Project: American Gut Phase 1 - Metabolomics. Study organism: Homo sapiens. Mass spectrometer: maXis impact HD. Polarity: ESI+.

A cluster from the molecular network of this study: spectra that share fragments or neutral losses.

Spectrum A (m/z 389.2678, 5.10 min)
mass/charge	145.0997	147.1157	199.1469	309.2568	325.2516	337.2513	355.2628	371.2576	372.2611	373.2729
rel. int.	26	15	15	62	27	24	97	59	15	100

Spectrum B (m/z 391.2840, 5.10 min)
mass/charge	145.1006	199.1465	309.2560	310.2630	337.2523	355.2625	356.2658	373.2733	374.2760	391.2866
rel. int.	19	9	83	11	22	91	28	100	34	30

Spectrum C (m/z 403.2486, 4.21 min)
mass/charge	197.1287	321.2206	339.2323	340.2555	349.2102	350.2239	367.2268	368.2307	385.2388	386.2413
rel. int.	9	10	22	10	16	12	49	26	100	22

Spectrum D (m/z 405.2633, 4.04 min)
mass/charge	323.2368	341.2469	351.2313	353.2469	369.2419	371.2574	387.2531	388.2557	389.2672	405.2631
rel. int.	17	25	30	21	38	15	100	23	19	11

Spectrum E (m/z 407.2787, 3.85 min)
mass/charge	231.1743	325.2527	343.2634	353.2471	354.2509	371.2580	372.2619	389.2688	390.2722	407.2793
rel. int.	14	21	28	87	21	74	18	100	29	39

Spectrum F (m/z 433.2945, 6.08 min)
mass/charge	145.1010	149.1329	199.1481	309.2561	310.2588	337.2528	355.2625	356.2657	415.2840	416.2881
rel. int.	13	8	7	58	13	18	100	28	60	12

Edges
B to E: +15.9947, +O
D to E: +2.0154, +H2
C to E: +4.0301, +H4
B to F: +42.0104, +C2H2O
A to B: +2.0163, +H2

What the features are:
E: Level 3: C24H38O5 | [M+H]+ | 3-alpha-7-beta-12-keto or isomer | CC(CCC(=O)O)C1CCC2C3C(O)CC4CC(O)CCC4(C)C3CC(=O)C12C. Compound class: Steroids and steroid derivatives.
B: [M+H]+, C24H38O4, CC(CCC(=O)O)C1CCC2C3CCC4CC(O)CCC4(C)C3CC(=O)C12C, 12-Ketolithocholic acid [level 2]. Class: Steroids and steroid derivatives.
D: Assigned ions: 387.2531 C24H35O4+, 369.2419 C24H33O3+. Composition C24H37O5+; not identified further. Class: Steroids and steroid derivatives.
C: Formula C24H34O5, ion [M+H]+. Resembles Dehydrocholic acid (CC(CCC(=O)O)C1CCC2C3C(=O)CC4CC(=O)CCC4(C)C3CC(=O)C12C) but not peak for peak; possibly an isomer. Class: Lipids and lipid-like molecules / Steroids and steroid derivatives.
F: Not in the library, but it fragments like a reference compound (CC(CCC(=O)OCC=CCO)C1CCC2C3CCC4CC(O)CCC4(C)C3CC(=O)C12C) offset by -28.0313 = -C2H4. Ion C26H41O5+, neutral C26H40O5. The formula is firmer than the structure.
A: Level 3: related to the [M+H]+ ion of methyl (3alpha)-3-hydroxy-12-oxocholan-24-oate, COC(=O)CCC(C)C1CCC2C3CCC4CC(O)CCC4(C)C3CC(=O)C12C, with -CH4 (-16.0313 Da). Formula C24H36O4, [M+H]+. The link is tentative.
